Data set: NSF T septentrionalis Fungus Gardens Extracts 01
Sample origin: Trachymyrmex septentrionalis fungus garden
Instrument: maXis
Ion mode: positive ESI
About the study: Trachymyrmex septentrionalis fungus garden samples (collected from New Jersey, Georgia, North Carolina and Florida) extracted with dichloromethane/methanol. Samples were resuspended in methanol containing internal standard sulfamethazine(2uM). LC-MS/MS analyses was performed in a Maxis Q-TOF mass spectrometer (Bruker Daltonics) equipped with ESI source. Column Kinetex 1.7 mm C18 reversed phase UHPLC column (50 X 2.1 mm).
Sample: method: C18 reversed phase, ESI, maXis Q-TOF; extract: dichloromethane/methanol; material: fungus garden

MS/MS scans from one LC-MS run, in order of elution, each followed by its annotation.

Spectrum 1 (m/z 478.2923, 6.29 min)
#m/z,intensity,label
172.9527,9,
194.1563,7,
206.9546,9,
209.1863,7,
223.0648,13,
238.1140,9,
240.8798,10,
245.2296,5,
251.1199,13,
261.0760,6,
263.2329,5,
293.0627,6,
299.0490,7,
306.2811,9,
307.2769,8,
337.2726,100,C21H37O3+
338.2859,18,
340.2820,8,
354.1092,8,
367.9298,7,
372.8541,5,
381.8397,6,
396.2138,3,
404.8615,3,
420.7983,5,
425.1439,11,
462.2311,6,
Result: Fragments are those of a lysophosphatidylethanolamine. Mass fits LPE 18:2, C23H44NO7P, as [M+H]+.

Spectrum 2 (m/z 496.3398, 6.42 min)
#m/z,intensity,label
184.0753,100,C12H10NO+
184.1382,12,
184.8794,5,
186.0746,2,
216.8884,8,
225.1687,9,
233.0670,3,
234.1577,6,
237.1546,10,
253.1276,11,
286.1880,7,
293.2126,5,
313.2714,15,
314.2742,12,
315.2917,7,
334.7858,3,
357.1711,7,
358.7910,6,
358.8445,4,
362.2092,5,
364.8765,6,
379.8140,6,
383.3010,3,
394.0190,6,
418.9431,5,
419.2570,5,C21H40O6P+ loss of C3H11NO
453.1933,5,
Result: Composition C24H51NO7P+; not identified further. Likely class: Glycerophospholipids. Confidence 0.95.

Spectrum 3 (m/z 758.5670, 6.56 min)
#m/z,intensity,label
184.0734,100,C5H15NO4P+
185.0467,15,C11H7NO2+•
212.0080,11,
214.9654,6,
225.2189,11,
263.2305,11,
282.9343,15,
292.0533,10,
302.8665,5,
343.2054,10,C25H27O+
363.1535,6,
383.0007,10,
433.0447,11,
435.2009,11,C19H34NO8P+•
479.2786,11,C23H44O8P+
480.8030,9,
506.5579,9,
509.1158,6,
522.8623,13,
543.8165,6,
555.5657,6,
575.4940,33,
577.5104,14,
578.2872,6,
579.2833,7,
583.0870,10,
595.3120,11,
614.9760,10,
622.7903,9,
624.2298,11,
645.2146,6,
646.4800,11,C35H69NO7P+
654.2164,6,
695.0023,7,
738.4130,7,
754.6320,6,
Result: PC 34:2, C42H80NO8P, [M+H]+; phosphatidylcholine by its class-specific fragments.

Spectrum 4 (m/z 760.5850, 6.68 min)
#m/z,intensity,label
184.0723,100,C5H15NO4P+
250.0278,15,
251.0541,9,
251.1961,15,
292.9947,8,
306.9236,8,
326.8423,10,
333.1958,9,
337.2698,14,
355.2843,14,C21H39O4+
370.9374,12,
389.9943,10,
425.0778,9,
426.1721,15,
437.2155,17,
439.7401,10,
444.0059,9,
484.9941,8,
488.7474,12,
503.0271,10,
545.2878,13,
550.8157,9,
565.7795,18,
575.0081,9,
575.4285,10,
575.5035,18,C37H67O4+
576.5046,22,
600.0694,10,
610.2125,11,
615.1048,12,
640.5046,16,C37H71NO5P+
656.0114,15,
694.9643,10,
722.8981,9,
756.4993,14,
758.3729,18,
Result: [M+H]+ of PC 34:1, C42H82NO8P (rule-based lipid annotation). Sum composition; the individual chains are not resolved.

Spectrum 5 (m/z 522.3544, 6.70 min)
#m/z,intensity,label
176.9543,9,
184.0751,100,C12H10NO+
185.0756,10,
219.2136,6,
244.9099,7,
272.9295,6,
286.0531,3,
299.9369,6,
312.1778,3,
313.2708,30,
316.1571,5,
324.1315,5,
332.0292,7,
337.2644,7,
339.3093,4,
343.0555,8,
347.1923,6,
354.1352,10,
354.2992,7,C21H40NO3+
357.8748,5,
360.8143,4,
361.2150,5,C18H34O5P+
371.0735,5,
371.2348,6,
378.8750,4,
382.9778,5,
387.0280,5,
409.0596,5,
433.8324,5,
442.1556,5,
444.7731,5,
457.1943,8,
491.1360,5,
497.2747,9,
501.2263,4,
504.3437,16,C26H51NO6P+ loss of H2O
Result: Composition C26H53NO7P+; not identified further. Likely class: Glycerophospholipids. Confidence 0.99.

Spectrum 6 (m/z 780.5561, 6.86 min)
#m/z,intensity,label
184.0741,100,C5H15NO4P+
271.1551,9,
337.2071,16,
339.2770,11,
355.0669,7,
361.2070,9,
375.4369,9,
395.2453,9,
396.2549,15,
419.1857,9,
422.9381,9,
426.4831,7,
439.2357,9,
450.2747,11,C25H41NO4P+
452.8375,7,
458.8215,9,
476.6837,8,
479.2520,16,
480.2708,17,C22H43NO8P+
484.1342,11,
503.2902,7,
542.2216,7,
547.2851,8,
573.5040,9,C41H65O+
597.5042,18,C43H65O+
599.5004,8,C39H67O4+
614.2703,10,
622.0811,10,
624.2827,7,
669.7018,8,
690.0534,10,
697.0186,9,
757.7748,9,
761.7169,10,
777.4811,7,
777.5587,9,
Result: Fragments are those of a phosphatidylcholine. Mass fits PC 36:5, C44H78NO8P, as [M+H]+. Sum composition; the individual chains are not resolved.

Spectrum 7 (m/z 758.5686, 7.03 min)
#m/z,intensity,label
184.0719,100,C9H12O4+•
185.0704,5,
263.2325,5,
285.1720,8,
306.9853,5,
307.0655,7,
307.2537,5,
309.9474,5,
313.2769,6,
373.9325,6,
395.7986,5,
423.0344,6,
451.1527,5,
453.2531,4,
482.8691,4,
500.2404,7,
523.9239,4,
530.5757,4,
530.7047,4,
531.0269,5,
538.1569,6,
559.1824,8,
563.1551,6,
574.1462,8,
575.4963,17,
576.5146,11,C40H66NO+
596.8066,6,
599.1243,7,
634.9030,6,
646.3370,4,
661.9756,7,
684.9902,8,
689.3853,7,
713.0872,5,
737.1111,6,
755.4178,5,
Result: phosphatidylcholine; PC 34:2; C42H80NO8P; [M+H]+.

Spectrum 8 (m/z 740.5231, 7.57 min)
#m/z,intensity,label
175.1470,15,C13H19+
221.1857,17,
231.1150,12,C11H20O3P+
263.2395,46,
281.9447,10,
299.1508,22,C18H21NO3+•
299.9890,11,
309.2785,25,C20H37O2+
325.2121,17,C15H34O5P+
339.2911,17,C24H37N+•
341.3038,9,C21H41O3+
400.1398,14,
411.2190,13,
460.9823,11,
471.2500,17,C24H40O7P+
506.0860,16,
511.5934,11,
524.8481,13,
536.1448,10,
565.4006,11,C33H58O5P+
581.2701,9,
585.2015,17,
597.4982,17,C36H70O4P+
599.2476,11,
599.5004,100,C39H67O4+
600.5058,77,
602.5106,9,
627.1497,11,
641.1939,9,
643.3324,21,
677.3389,12,
679.1701,13,
684.4290,13,
701.3235,13,
701.3542,12,
737.4883,15,
Result: [M+H]+ of PE 36:4, C41H74NO8P (rule-based lipid annotation).

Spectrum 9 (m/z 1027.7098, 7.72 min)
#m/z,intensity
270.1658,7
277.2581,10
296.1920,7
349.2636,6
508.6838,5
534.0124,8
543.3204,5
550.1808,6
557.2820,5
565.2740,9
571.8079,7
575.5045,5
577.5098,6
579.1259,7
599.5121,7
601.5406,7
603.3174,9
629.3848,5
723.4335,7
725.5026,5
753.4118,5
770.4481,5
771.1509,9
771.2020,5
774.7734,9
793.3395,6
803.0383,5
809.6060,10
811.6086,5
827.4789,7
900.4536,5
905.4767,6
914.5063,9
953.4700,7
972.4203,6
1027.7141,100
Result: Not annotated.

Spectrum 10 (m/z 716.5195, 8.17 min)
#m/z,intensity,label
189.1676,6,
245.2210,6,
263.2362,14,C18H31O+
264.2411,5,
282.2861,6,
295.1795,6,
313.2720,7,C19H37O3+
314.2641,6,
319.2634,5,C21H35O2+
335.1536,6,
353.2595,6,
356.2179,7,C15H35NO6P+
365.2159,5,
415.2316,5,
451.3171,6,C23H48O6P+
459.2459,4,
468.3174,5,
504.3414,5,
544.9581,5,
545.1261,5,
573.4935,16,
574.4979,8,C33H69NO4P+
575.5039,100,C37H67O4+
576.5087,20,
577.5070,24,
578.5204,8,
636.2777,7,
637.4645,8,
658.4027,5,
664.3913,6,
676.2950,8,
680.6530,8,
683.6221,6,
713.4935,5,
714.4427,7,
714.9451,14,
Result: Fragments are those of a phosphatidylethanolamine. Mass fits PE 34:2, C39H74NO8P, as [M+H]+.

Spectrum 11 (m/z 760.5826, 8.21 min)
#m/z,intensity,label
184.0726,100,C5H15NO4P+
184.1102,2,
185.0740,9,
239.2379,2,
337.2695,3,
350.2777,5,
575.4996,17,
576.5055,14,
577.5078,4,
760.5809,3,precursor
Result: [M+H]+ of PC 34:1, C42H82NO8P (rule-based lipid annotation). Sum composition; the individual chains are not resolved.

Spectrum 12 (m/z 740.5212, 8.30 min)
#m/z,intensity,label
193.1656,8,
200.0628,11,
221.1970,7,
251.2108,9,
263.2344,12,
266.2528,12,
306.2726,6,
315.1989,6,
337.2736,7,C21H37O3+
341.1296,6,C20H22O3P+
347.1457,6,
388.3132,8,
429.2972,9,C20H46O7P+
439.2218,7,
495.0532,7,
505.3213,9,
517.2775,9,
525.1715,6,
556.0008,6,
556.4943,6,C33H66NO5+
575.4943,18,
576.5226,6,
592.3971,8,C30H59NO8P+
594.3651,5,
597.4831,59,C32H70O7P+
598.4885,17,
599.5033,100,C39H67O4+
600.5016,23,
601.5136,24,
602.5235,9,
603.5264,21,
660.2777,7,
664.0764,9,
695.4647,7,C39H68O8P+ loss of C2H7N
696.4714,9,
720.5272,5,
Result: phosphatidylethanolamine; PE 36:4; C41H74NO8P; [M+H]+.

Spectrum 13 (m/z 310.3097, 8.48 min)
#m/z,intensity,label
228.2314,100,C14H30NO+ loss of C6H10
229.2365,16,
230.2383,2,
310.3099,11,precursor
Result: C20H40NO+; most likely C20H39NO as [M+H]+. No structure assigned. Confidence 0.92.
Candidates for C20H39NO [M+H]+, with the chance of each: N-cyclohexyltetradecanamide, CCCCCCCCCCCCCC(=O)NC1CCCCC1 (0.46) | other (0.54)

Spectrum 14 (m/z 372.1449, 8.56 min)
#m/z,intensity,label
175.1157,3,
181.0690,2,
189.1635,2,
191.1417,2,
191.1765,3,
192.1451,3,
206.1662,2,
239.1465,3,
260.0201,50,C13H10NOS2+
261.0219,10,
262.0114,7,
262.0805,2,
263.0679,2,
285.0080,3,
299.0553,3,
316.0813,100,C17H18NOS2+ loss of C4H8
316.1797,2,
317.0821,9,
318.0784,13,
330.1287,2,
353.3237,3,
372.1436,22,precursor
Result: C21H26NOS2+; most likely C21H25NOS2 as [M+H]+. No structure assigned. Confidence 0.91.
Candidates for C21H25NOS2 [M+H]+, with the chance of each: CC(C)(C)c1cc(Sc2nc3ccccc3s2)cc(C(C)(C)C)c1O (in silico) (0.19) | CC(C)(C)c1cc(Sc2nc3ccccc3s2)c(O)c(C(C)(C)C)c1 (in silico) (0.04) | other (0.77)

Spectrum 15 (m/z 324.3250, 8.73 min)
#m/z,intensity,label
242.2470,100,C15H32NO+ loss of C6H10
243.2525,15,
244.2535,3,
267.1491,3,
322.3633,2,
Result: C21H42NO+; most likely C21H41NO as [M+H]+. No structure assigned. Confidence 0.96.
Candidates for C21H41NO [M+H]+, with the chance of each: CCCCCCCCCCCCCCC(=O)NC1CCCCC1 (in silico) (0.10) | other (0.90)

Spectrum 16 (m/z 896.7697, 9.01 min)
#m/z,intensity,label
173.1346,4,
175.1481,8,C13H19+
184.0734,15,
197.1295,5,
247.2622,5,
263.2349,13,
268.0001,13,
300.1868,5,
307.2594,6,
321.0662,6,
409.1687,5,
437.3596,4,
487.1675,4,
502.3290,5,
543.4914,5,
544.2699,4,
565.7565,5,
575.5005,6,C37H67O4+
583.7053,5,
595.4728,4,C39H63O4+
596.4679,5,C38H62NO4+
599.5020,100,C39H67O4+
600.5043,50,
601.5204,9,C39H69O4+
602.5190,5,
603.5463,8,
723.4996,4,
728.2583,5,
737.4833,5,
760.4853,11,
761.4730,14,
770.4622,9,
775.5207,5,
782.5504,6,
786.7861,6,
791.0176,5,
Result: [M+NH4]+ of TG 54:6, C57H98O6 (rule-based lipid annotation). Sum composition; the individual chains are not resolved.

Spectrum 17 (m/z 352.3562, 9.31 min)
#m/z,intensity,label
270.2782,100,C17H36NO+ loss of C6H10
271.2825,14,
352.3574,11,precursor
Result: C23H46NO+; most likely C23H45NO as [M+H]+. No structure assigned. Confidence 0.91.
Candidates for C23H45NO [M+H]+, with the chance of each: N-cyclohexylheptadecanamide, CCCCCCCCCCCCCCCCC(=O)NC1CCCCC1 (0.25) | CCCCCCCCCCCCCCCC(=O)N(C)C1CCCCC1 (in silico) (0.04) | other (0.71)

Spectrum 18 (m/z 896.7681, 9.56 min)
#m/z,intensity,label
263.2369,16,C18H31O+
281.9996,3,
284.0010,7,
291.2148,4,
293.1218,5,
296.2667,4,
297.0535,3,
298.2916,3,
300.0991,4,
305.9830,5,
316.3602,7,
323.2639,3,
337.2735,14,C21H37O3+
398.1521,4,
399.2127,3,
405.2935,6,
481.2436,4,
508.4601,4,
548.2354,3,
552.2880,3,
571.5204,4,
576.5005,4,C36H66NO4+
580.1959,4,
599.2583,4,
599.5021,100,C39H67O4+
599.8032,3,
600.5063,37,
601.5212,33,C39H69O4+
602.5078,4,
603.5319,11,C39H71O4+
681.3908,3,
695.3872,4,
739.5562,3,
761.7990,7,
892.6467,4,
893.7641,5,
Result: Level 3: TG 54:6 | C57H98O6 | [M+NH4]+.
